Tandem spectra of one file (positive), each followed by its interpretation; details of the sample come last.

{"id": "S1", "precursor_mz": 501.3781, "z": "1+", "msms": [[57.071, 14, "C4H9+"], [69.071, 6, "C5H9+"], [71.086, 15, "C5H11+"], [81.070, 7, "C6H9+"], [83.086, 27, "C6H11+"], [85.102, 10, "C6H13+"], [95.086, 13, "C7H11+"], [109.101, 6, "C8H13+"], [111.081, 18, "C7H11O+"], [139.075, 8, "C8H11O2+"], [157.086, 11, "C8H13O3+"], [175.097, 8, "C8H15O4+"], [189.112, 18, "C9H17O4+"], [245.138, 31, "C12H21O5+"], [301.690, 7], [313.273, 100, "C19H37O3+"], [483.368, 38, "C28H51O6+ (H2O lost)"], [501.377, 46, "C28H53O7+ (precursor)"]]}
Result: C28H53O7+; most likely C28H52O7 as [M+H]+. No structure assigned. Likely class: Glycerolipids. Eluted at 683 s.

{"id": "S2", "precursor_mz": 391.3411, "z": "1+", "msms": [[57.071, 74, "C4H9+"], [59.050, 50, "C3H7O+"], [69.071, 9, "C5H9+"], [71.086, 81, "C5H11+"], [83.086, 8, "C6H11+"], [85.102, 80, "C6H13+"], [89.060, 100], [97.102, 7, "C7H13+"], [99.117, 8, "C7H15+"], [107.071, 7, "C4H11O3+"], [117.091, 14, "C6H13O2+"], [130.086, 9], [131.107, 7, "C7H15O2+"], [133.086, 22], [149.024, 6], [195.123, 46, "C8H19O5+"], [301.691, 9], [391.341, 6, "C22H47O5+ (precursor)"]]}
Result: C22H47O5+; most likely C22H46O5 as [M+H]+. No structure assigned. Likely class: Organooxygen compounds. Eluted at 684 s.
Possible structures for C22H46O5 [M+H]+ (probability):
- 2-[2-[2-(2-tetradecoxyethoxy)ethoxy]ethoxy]ethanol, CCCCCCCCCCCCCCOCCOCCOCCOCCO 0.15
- CCCCCCCCCCCCCOCC(C)OCCOCCOCCO (in silico) 0.03
- other 0.82

{"id": "S3", "precursor_mz": 500.3939, "z": "1+", "msms": [[57.071, 9, "C4H9+"], [71.086, 9, "C5H11+"], [83.086, 9, "C6H11+"], [95.086, 8, "C7H11+"], [97.102, 12, "C7H13+"], [107.086, 16, "C8H11+"], [109.101, 7, "C8H13+"], [124.112, 6, "C8H14N+"], [125.096, 19, "C8H13O+"], [135.081, 14, "C9H11O+"], [142.123, 11, "C8H16NO+"], [152.107, 7, "C9H14NO+"], [153.091, 14, "C9H13O2+"], [170.117, 100, "C9H16NO2+"], [189.112, 9, "C9H17O4+"], [244.154, 15, "C12H22NO4+"], [313.273, 58, "C19H37O3+"], [482.384, 57, "C28H52NO5+ (H2O lost)"]]}
Result: C28H54NO6+; most likely C28H53NO6 as [M+H]+. No structure assigned. Likely class: Glycerolipids. Eluted at 686 s.

{"id": "S4", "precursor_mz": 496.4203, "z": "1+", "msms": [[57.071, 3], [71.086, 2], [85.102, 2], [89.060, 100], [95.086, 2], [130.086, 11], [133.086, 74], [177.112, 27], [195.123, 6, "C8H19O5+"], [239.149, 6, "C10H23O6+"], [283.175, 98, "C12H27O7+"], [301.698, 7], [486.663, 2], [496.422, 3, "C26H58NO7+ (precursor)"]]}
Result: C26H58NO7+; most likely C26H54O7 as [M+NH4]+. No structure assigned. Likely class: Organooxygen compounds. Eluted at 687 s.
Possible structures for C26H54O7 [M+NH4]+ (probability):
- 3,6,9,12,15,18-Hexaoxadotriacontan-1-ol, CCCCCCCCCCCCCCOCCOCCOCCOCCOCCOCCO 0.30
- CCCCCCCCCCCCC(C)OCCOCCOCCOCCOCCOCCO (in silico) 0.07
- other 0.63

{"id": "S5", "precursor_mz": 347.3153, "z": "1+", "msms": [[57.071, 100, "C4H9+"], [59.050, 29, "C3H7O+"], [69.045, 3], [69.071, 8, "C5H9+"], [71.086, 100, "C5H11+"], [83.086, 3], [85.102, 74, "C6H13+"], [87.081, 6, "C5H11O+"], [89.060, 17], [97.102, 4], [99.117, 9, "C7H15+"], [103.076, 21, "C5H11O2+"], [111.117, 4], [113.133, 6, "C8H17+"], [128.107, 3], [151.097, 9, "C6H15O4+"], [301.698, 5], [347.313, 6, "C20H43O4+ (precursor)"]]}
Result: C20H43O4+; most likely C20H42O4 as [M+H]+. No structure assigned. Likely class: Organooxygen compounds. Eluted at 689 s.

{"id": "S6", "precursor_mz": 456.3679, "z": "1+", "msms": [[69.071, 12, "C5H9+"], [81.070, 19, "C6H9+"], [83.086, 11, "C6H11+"], [95.086, 20, "C7H11+"], [97.102, 10, "C7H13+"], [109.102, 85, "C8H13+"], [127.112, 67, "C8H15O+"], [135.117, 19, "C10H15+"], [147.117, 11, "C11H15+"], [155.107, 25, "C9H15O2+"], [161.133, 11, "C12H17+"], [173.117, 100, "C9H17O3+"], [217.195, 43, "C16H25+"], [220.913, 15], [220.930, 14], [235.206, 39, "C16H27O+"], [267.232, 10, "C17H31O2+"], [279.231, 11, "C18H31O2+"]]}
Result: C26H50NO5+; most likely C26H46O5 as [M+NH4]+. No structure assigned. Eluted at 691 s.

{"id": "S7", "precursor_mz": 354.3362, "z": "1+", "msms": [[57.071, 29, "C4H9+"], [69.071, 77, "C5H9+"], [71.086, 29, "C5H11+"], [81.070, 64, "C6H9+"], [83.086, 98, "C6H11+"], [95.086, 62, "C7H11+"], [97.102, 100, "C7H13+"], [109.101, 38, "C8H13+"], [111.117, 48, "C8H15+"], [121.101, 21, "C9H13+"], [123.117, 26, "C9H15+"], [125.133, 20, "C9H17+"], [301.288, 32], [301.689, 41], [313.329, 26], [319.299, 73, "C22H39O+ (H2O + NH3 lost)"], [336.326, 78, "C22H42NO+ (H2O lost)"], [354.337, 80, "C22H44NO2+ (precursor)"]]}
Result: Ion formula C22H44NO2+; adduct and structure open. Eluted at 693 s.

{"id": "S8", "precursor_mz": 514.4102, "z": "1+", "msms": [[57.071, 5, "C4H9+"], [81.070, 7, "C6H9+"], [93.070, 6, "C7H9+"], [95.086, 6, "C7H11+"], [107.086, 5, "C8H11+"], [121.101, 13, "C9H13+"], [138.128, 6, "C9H16N+"], [139.112, 9, "C9H15O+"], [156.138, 9, "C9H18NO+"], [184.133, 100, "C10H18NO2+"], [216.985, 10], [216.998, 34], [258.170, 13, "C13H24NO4+"], [301.689, 6], [311.258, 8, "C19H35O3+"], [313.274, 18, "C19H37O3+"], [496.401, 45, "C29H54NO5+ (H2O lost)"], [496.439, 6]]}
Result: Ion formula C29H56NO6+; adduct and structure open. Likely class: Glycerolipids. Eluted at 700 s.

{"id": "S9", "precursor_mz": 228.1957, "z": "1+", "msms": [[67.055, 25, "C5H7+"], [69.071, 20, "C5H9+"], [81.071, 39, "C6H9+"], [83.086, 42, "C6H11+"], [93.070, 13, "C7H9+"], [95.086, 100, "C7H11+"], [97.065, 12, "C6H9O+"], [97.102, 43, "C7H13+"], [109.102, 74, "C8H13+"], [119.086, 15, "C9H11+"], [133.101, 20, "C10H13+ (C3H13NO2 lost)"], [151.148, 16, "C11H19+ (C2H7NO2 lost)"], [175.148, 93, "C13H19+ (2 H2O + NH3 lost)"], [193.159, 57, "C13H21O+ (H2O + NH3 lost)"], [211.169, 24, "C13H23O2+ (NH3 lost)"], [215.225, 18], [215.239, 16], [228.196, 41, "C13H26NO2+ (precursor)"]]}
Result: Ion formula C13H26NO2+; adduct and structure open. Likely class: Fatty Acyls. Eluted at 702 s.

{"id": "S10", "precursor_mz": 422.3835, "z": "1+", "msms": [[57.071, 94, "C4H9+"], [59.050, 51, "C3H7O+"], [69.071, 23, "C5H9+"], [71.086, 98, "C5H11+"], [85.102, 100, "C6H13+"], [87.081, 32, "C5H11O+"], [89.060, 17], [97.102, 18, "C7H13+"], [99.117, 20, "C7H15+"], [103.076, 56, "C5H11O2+"], [111.117, 13, "C8H15+"], [113.133, 11, "C8H17+"], [169.195, 10, "C12H25+"], [195.123, 11, "C8H19O5+"], [271.263, 62], [301.693, 42], [329.305, 19, "C20H41O3+ (C3H11NO2 lost)"], [405.357, 43, "C23H49O5+ (NH3 lost)"]]}
Result: C23H52NO5+; most likely C23H48O5 as [M+NH4]+. No structure assigned. Likely class: Organooxygen compounds. Eluted at 702 s.

{"id": "S11", "precursor_mz": 486.3806, "z": "1+", "msms": [[69.071, 13, "C5H9+"], [81.070, 12, "C6H9+"], [83.086, 13, "C6H11+"], [95.086, 23, "C7H11+"], [97.102, 16, "C7H13+"], [119.086, 11, "C9H11+"], [123.117, 11, "C9H15+"], [125.096, 22, "C8H13O+"], [133.101, 10, "C10H13+"], [147.116, 13, "C11H15+"], [161.133, 14, "C12H17+"], [203.128, 100, "C10H19O4+"], [217.195, 42, "C16H25+"], [220.938, 30], [220.963, 12], [220.973, 11], [235.206, 40, "C16H27O+"], [267.232, 13, "C17H31O2+"]]}
Result: C27H52NO6+; most likely C27H48O6 as [M+NH4]+. No structure assigned. Eluted at 705 s.

{"id": "S12", "precursor_mz": 530.4049, "z": "1+", "msms": [[67.055, 7, "C5H7+"], [69.071, 7, "C5H9+"], [81.070, 8, "C6H9+"], [83.086, 9, "C6H11+"], [95.086, 7, "C7H11+"], [97.102, 20, "C7H13+"], [107.086, 8, "C8H11+"], [121.101, 6, "C9H13+"], [125.096, 28, "C8H13O+"], [153.091, 6, "C9H13O2+"], [189.112, 12, "C9H17O4+"], [203.128, 19, "C10H19O4+"], [216.138, 12, "C14H18NO+"], [216.151, 9], [227.127, 13, "C12H19O4+"], [259.154, 46, "C13H23O5+"], [311.258, 100, "C19H35O3+"], [495.368, 73, "C29H51O6+ (H2O + NH3 lost)"]]}
Result: C29H56NO7+; most likely C29H52O7 as [M+NH4]+. No structure assigned. Likely class: Glycerolipids. Eluted at 705 s.

{"id": "S13", "precursor_mz": 346.2737, "z": "1+", "msms": [[300.268, 33, "C21H34N+ (CH2O2 lost)"], [310.253, 7, "C22H32N+ (2 H2O lost)"], [328.263, 54, "C22H34NO+ (H2O lost)"], [346.274, 100, "C22H36NO2+ (precursor)"]]}
Result: Ion formula C22H36NO2+; adduct and structure open. Eluted at 706 s.

{"id": "S14", "precursor_mz": 313.2734, "z": "1+", "msms": [[55.055, 3, "C4H7+"], [57.034, 6, "C3H5O+"], [57.071, 25, "C4H9+"], [67.055, 6, "C5H7+"], [69.071, 6, "C5H9+"], [71.086, 22, "C5H11+"], [81.070, 8, "C6H9+"], [83.086, 11, "C6H11+"], [85.102, 14, "C6H13+"], [95.086, 14, "C7H11+"], [97.102, 5, "C7H13+"], [109.102, 7, "C8H13+"], [123.117, 4, "C9H15+"], [239.237, 3, "C16H31O+ (C3H6O2 lost)"], [245.226, 2], [257.248, 3, "C16H33O2+ (C3H4O lost)"], [301.694, 4], [313.273, 100, "C19H37O3+ (precursor)"]]}
Result: Ion formula C19H37O3+; adduct and structure open. Likely class: Glycerolipids. May be an in-source fragment. Eluted at 706 s.

{"id": "S15", "precursor_mz": 504.3892, "z": "1+", "msms": [[55.055, 6, "C4H7+"], [57.071, 8, "C4H9+"], [69.070, 8, "C5H9+"], [71.086, 6, "C5H11+"], [81.071, 5, "C6H9+"], [83.086, 24, "C6H11+"], [85.102, 7, "C6H13+"], [95.086, 11, "C7H11+"], [111.081, 14, "C7H11O+"], [157.086, 14, "C8H13O3+"], [175.096, 33, "C8H15O4+"], [213.112, 67, "C11H17O4+"], [215.860, 64], [231.123, 30, "C11H19O5+"], [301.684, 6], [301.702, 7], [313.274, 46, "C19H37O3+"], [469.352, 100, "C27H49O6+ (H2O + NH3 lost)"]]}
Result: C27H54NO7+; most likely C27H50O7 as [M+NH4]+. No structure assigned. Likely class: Glycerolipids. Eluted at 709 s.

{"id": "S16", "precursor_mz": 586.4310, "z": "1+", "msms": [[57.071, 13, "C4H9+"], [71.086, 12, "C5H11+"], [81.070, 9, "C6H9+"], [85.102, 10, "C6H13+"], [95.086, 11, "C7H11+"], [109.029, 13, "C6H5O2+"], [111.081, 10, "C7H11O+"], [133.101, 9, "C10H13+"], [161.096, 24, "C11H13O+"], [189.091, 33, "C12H13O2+"], [207.102, 12, "C12H15O3+"], [225.112, 61, "C12H17O4+"], [281.138, 43, "C15H21O5+"], [301.693, 17], [313.273, 100, "C19H37O3+"], [519.368, 90, "C31H51O6+ (CH9NO2 lost)"], [537.379, 14, "C31H53O7+ (CH7NO lost)"], [551.393, 41]]}
Result: C32H60NO8+; most likely C32H56O8 as [M+NH4]+. No structure assigned. Likely class: Glycerolipids. Eluted at 718 s.

{"id": "S17", "precursor_mz": 490.3885, "z": "1+", "msms": [[83.086, 9, "C6H11+"], [100.112, 100, "C6H14N+"], [103.076, 6, "C5H11O2+"], [106.146, 3], [108.907, 3], [195.099, 3], [215.078, 3], [295.263, 6, "C19H35O2+"], [301.685, 14], [301.707, 7], [324.255, 3], [364.016, 3], [462.543, 3]]}
Result: Ion formula C30H52NO4+; adduct and structure open. Likely class: Steroids and steroid derivatives. Eluted at 728 s.

{"id": "S18", "precursor_mz": 346.2737, "z": "1+", "msms": [[300.268, 48, "C21H34N+ (CH2O2 lost)"], [301.272, 2], [301.698, 1], [310.253, 5, "C22H32N+ (2 H2O lost)"], [328.263, 62, "C22H34NO+ (H2O lost)"], [329.267, 3], [346.274, 100, "C22H36NO2+ (precursor)"]]}
Result: Ion formula C22H36NO2+; adduct and structure open. Eluted at 730 s.

{"id": "S19", "precursor_mz": 653.2963, "z": "1+", "msms": [[215.257, 4], [421.238, 3], [465.228, 26], [479.244, 6], [480.252, 12], [503.244, 35], [507.275, 3], [535.270, 46], [551.265, 5, "C33H35N4O4+"], [561.249, 7, "C34H33N4O4+ (C3H8O3 lost)"], [566.289, 2], [579.260, 100, "C34H35N4O5+ (C3H6O2 lost)"], [593.276, 5, "C35H37N4O5+ (C2H4O2 lost)"], [594.283, 16, "C35H38N4O5+•"], [621.270, 17, "C36H37N4O6+ (CH4O lost)"], [653.297, 75, "C37H41N4O7+ (precursor)"]]}
Result: C37H41N4O7+; most likely C37H40N4O7 as [M+H]+. No structure assigned. Likely class: Tetrapyrroles and derivatives. Eluted at 733 s.
Possible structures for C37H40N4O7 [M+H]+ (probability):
- C=Cc1c(C)c2cc3nc(c4c5nc(cc6[nH]c(cc1[nH]2)c(C)c6CC)C(C)=C5C(=O)OC4(OC)C(=O)OC)C(CCC(=O)OC)C3C 0.30
- C=Cc1c2[nH]c(c1C)C=C1N=C(C(=C(O)C(=O)OC)C3=NC(=CC4=NC(=C2)C(C)=C4CC)C(C)=C3C(=O)OC)C(CCC(=O)OC)C1C 0.24
- CCC1=C(C=O)c2cc3[nH]c(cc4nc(c5c6[nH]c(cc1n2)c(C)c6C(=O)C5(OC)C(=O)OC)C(CCC(=O)OC)C4C)c(C)c3CC (in silico) 0.03
- other 0.43

{"id": "S20", "precursor_mz": 532.4203, "z": "1+", "msms": [[57.071, 10, "C4H9+"], [71.086, 10, "C5H11+"], [81.070, 6, "C6H9+"], [83.086, 10, "C6H11+"], [85.102, 7, "C6H13+"], [95.086, 8, "C7H11+"], [97.102, 21, "C7H13+"], [107.086, 7, "C8H11+"], [109.102, 6, "C8H13+"], [125.096, 30, "C8H13O+"], [153.091, 5, "C9H13O2+"], [189.112, 12, "C9H17O4+"], [203.128, 21, "C10H19O4+"], [227.128, 13, "C12H19O4+"], [259.154, 47, "C13H23O5+"], [301.692, 5], [313.273, 100, "C19H37O3+"], [497.383, 81, "C29H53O6+ (H2O + NH3 lost)"]]}
Result: C29H58NO7+; most likely C29H54O7 as [M+NH4]+. No structure assigned. Likely class: Glycerolipids. Eluted at 739 s.
Possible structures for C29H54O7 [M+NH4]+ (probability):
- CCCCCCCCCCCCCCCC(=O)OCC(CO)OC(=O)CCCCCCCC(=O)OC (in silico) 0.05
- CCCCCCCCCCCCCCCC(=O)OC(CO)COC(=O)CCCCCCCC(=O)OC (in silico) 0.05
- other 0.90

{"id": "S21", "precursor_mz": 515.3932, "z": "1+", "msms": [[57.071, 16, "C4H9+"], [71.086, 16, "C5H11+"], [81.071, 10, "C6H9+"], [83.086, 9, "C6H11+"], [85.102, 11, "C6H13+"], [95.086, 11, "C7H11+"], [97.102, 27, "C7H13+"], [107.086, 7, "C8H11+"], [125.096, 32, "C8H13O+"], [135.081, 8, "C9H11O+"], [153.091, 8, "C9H13O2+"], [189.112, 13, "C9H17O4+"], [203.128, 30, "C10H19O4+"], [227.128, 8, "C12H19O4+"], [259.154, 38, "C13H23O5+"], [301.699, 15], [313.273, 100, "C19H37O3+"], [497.383, 47, "C29H53O6+ (H2O lost)"]]}
Result: C29H55O7+; most likely C29H54O7 as [M+H]+. No structure assigned. Likely class: Glycerolipids. Eluted at 741 s.
Possible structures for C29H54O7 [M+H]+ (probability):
- CCCCCCCCCCCCCCCC(=O)OCC(CO)OC(=O)CCCCCCCC(=O)OC (in silico) 0.06
- CCCCCCCCCCCCCCCC(=O)OC(CO)COC(=O)CCCCCCCC(=O)OC (in silico) 0.05
- other 0.89

{"id": "S22", "precursor_mz": 166.0974, "z": "1+", "msms": [[60.082, 7], [80.948, 3], [83.061, 2], [84.045, 7, "C4H6NO+ (C4H6N2 lost)"], [107.049, 25, "C7H7O+ (CH5N3 lost)"], [123.092, 3], [124.087, 98, "C6H10N3+ (C2H2O lost)"], [125.071, 18, "C6H9N2O+ (C2H3N lost)"], [125.082, 12], [125.090, 4], [148.087, 4, "C8H10N3+ (H2O lost)"], [149.071, 7, "C8H9N2O+ (NH3 lost)"], [149.082, 2], [166.098, 100, "C8H12N3O+ (precursor)"]]}
Result: C8H12N3O+; most likely C8H11N3O as [M+H]+. No structure assigned. Eluted at 769 s.
Possible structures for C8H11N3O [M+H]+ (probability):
- N-(2,5-dimethylpyrimidin-4-yl)acetamide, CC(=O)Nc1nc(C)ncc1C (in silico) 0.09
- CC(=O)Nc1cnc(C)nc1C (in silico) 0.04
- CC(=O)Nc1nc(C)cnc1C (in silico) 0.04
- other 0.83

{"id": "S23", "precursor_mz": 500.4666, "z": "1+", "msms": [[60.045, 10, "C2H6NO+"], [67.055, 3], [69.071, 5, "C5H9+"], [70.066, 3], [81.071, 7, "C6H9+"], [83.086, 5, "C6H11+"], [95.086, 8, "C7H11+"], [97.102, 4, "C7H13+"], [109.102, 4], [216.196, 14, "C12H26NO2+"], [254.284, 5, "C17H36N+"], [266.284, 29, "C18H36N+"], [284.294, 29, "C18H38NO+"], [301.683, 2], [301.704, 4], [464.446, 9, "C30H58NO2+ (2 H2O lost)"], [482.457, 100, "C30H60NO3+ (H2O lost)"], [500.466, 9, "C30H62NO4+ (precursor)"]]}
Result: Ion formula C30H62NO4+; adduct and structure open. Likely class: Sphingolipids. Eluted at 781 s.

{"id": "S24", "precursor_mz": 264.1591, "z": "1+", "msms": [[100.113, 37, "C6H14N+"], [100.948, 4], [106.942, 4], [119.049, 37, "C8H7O+"], [119.073, 3], [137.060, 67, "C8H9O2+"], [151.139, 3], [165.055, 100, "C9H9O3+ (C6H13N lost)"], [218.154, 21, "C14H20NO+ (CH2O2 lost)"], [219.174, 7], [220.910, 4], [220.928, 12], [220.945, 8], [220.948, 5], [220.958, 14], [220.969, 10], [222.133, 4], [264.158, 19, "C15H22NO3+ (precursor)"]]}
Result: C15H22NO3+; most likely C15H21NO3 as [M+H]+. No structure assigned. Likely class: Carboxylic acids and derivatives. Eluted at 783 s.
Possible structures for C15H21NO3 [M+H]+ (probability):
- 2-(cyclohexylamino)-2-(4-hydroxyphenyl)propanoic acid, CC(NC1CCCCC1)(C(=O)O)c1ccc(O)cc1 0.21
- other 0.79

{"id": "S25", "precursor_mz": 674.5197, "z": "1+", "msms": [[60.045, 8, "C2H6NO+"], [67.055, 2], [81.070, 4], [83.086, 2], [95.086, 6, "C7H11+"], [97.102, 3], [109.101, 3], [200.201, 20, "C12H26NO+"], [254.284, 2], [266.284, 19, "C18H36N+"], [284.295, 31, "C18H38NO+"], [302.305, 7, "C18H40NO2+"], [448.452, 6, "C30H58NO+"], [466.462, 100, "C30H60NO2+"], [484.472, 44, "C30H62NO3+"], [656.509, 3]]}
Result: C37H72NO9+; most likely C37H71NO9 as [M+H]+. No structure assigned. Likely class: Sphingolipids. Eluted at 795 s.

{"id": "S26", "precursor_mz": 640.5355, "z": "1+", "msms": [[57.071, 24, "C4H9+"], [71.086, 24, "C5H11+"], [83.086, 10, "C6H11+"], [85.102, 19, "C6H13+"], [89.060, 100], [97.102, 9, "C7H13+"], [130.086, 9], [133.086, 70], [177.112, 19], [301.692, 40], [313.274, 11, "C19H37O3+"], [341.343, 10, "C22H45O2+"], [371.227, 6, "C16H35O9+"], [385.369, 6], [547.332, 7], [598.312, 6], [623.513, 9], [640.536, 6, "C34H74NO9+ (precursor)"]]}
Result: C34H74NO9+; most likely C34H70O9 as [M+NH4]+. No structure assigned. Likely class: Organooxygen compounds. Eluted at 798 s.
Possible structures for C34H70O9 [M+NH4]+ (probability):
- CCCCCCCCCCCCCCCCCCOCCOCCOCCOCCOCCOCCOCCOCCO 0.30
- other 0.70

{"id": "S27", "precursor_mz": 264.1593, "z": "1+", "msms": [[54.956, 4], [57.984, 5], [61.050, 5], [73.948, 5], [77.902, 4], [81.927, 5], [91.055, 7, "C7H7+"], [100.112, 41, "C6H14N+"], [119.049, 42, "C8H7O+"], [137.060, 91, "C8H9O2+"], [139.186, 5], [162.034, 5], [165.055, 100, "C9H9O3+ (C6H13N lost)"], [218.154, 24, "C14H20NO+ (CH2O2 lost)"], [219.174, 8], [264.159, 23, "C15H22NO3+ (precursor)"]]}
Result: C15H22NO3+; most likely C15H21NO3 as [M+H]+. No structure assigned. Likely class: Carboxylic acids and derivatives. Eluted at 820 s.
Possible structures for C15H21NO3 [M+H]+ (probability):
- 2-(cyclohexylamino)-2-(4-hydroxyphenyl)propanoic acid, CC(NC1CCCCC1)(C(=O)O)c1ccc(O)cc1 0.21
- other 0.79

{"id": "S28", "precursor_mz": 206.1539, "z": "1+", "msms": [[83.086, 2], [100.112, 60, "C6H14N+"], [107.049, 100, "C7H7O+ (C6H13N lost)"], [116.053, 3], [206.154, 37, "C13H20NO+ (precursor)"]]}
Result: C13H20NO+; most likely C13H19NO as [M+H]+. No structure assigned. Likely class: Phenols. Eluted at 823 s.
Possible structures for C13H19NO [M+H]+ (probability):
- 2-[(cyclohexylamino)methyl]phenol, Oc1ccccc1CNC1CCCCC1 0.46
- other 0.54

{"id": "S29", "precursor_mz": 321.3151, "z": "1+", "msms": [[55.055, 7, "C4H7+"], [57.071, 9, "C4H9+"], [67.055, 8, "C5H7+"], [69.071, 20, "C5H9+"], [71.086, 4, "C5H11+"], [81.070, 17, "C6H9+"], [83.086, 24, "C6H11+"], [95.086, 24, "C7H11+"], [97.102, 22, "C7H13+"], [109.102, 14, "C8H13+"], [111.117, 10, "C8H15+"], [121.101, 7, "C9H13+"], [123.117, 8, "C9H15+"], [135.117, 7, "C10H15+"], [149.132, 4, "C11H17+"], [301.704, 7], [303.304, 16, "C22H39+ (H2O lost)"], [321.315, 100, "C22H41O+ (precursor)"]]}
Result: Ion formula C22H41O+; adduct and structure open. Likely class: Fatty Acyls. Eluted at 823 s.

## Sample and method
Species named by the depositors: Synechococcus and Environmental
Mass spectrometer: Q-Exactive HF
Preparation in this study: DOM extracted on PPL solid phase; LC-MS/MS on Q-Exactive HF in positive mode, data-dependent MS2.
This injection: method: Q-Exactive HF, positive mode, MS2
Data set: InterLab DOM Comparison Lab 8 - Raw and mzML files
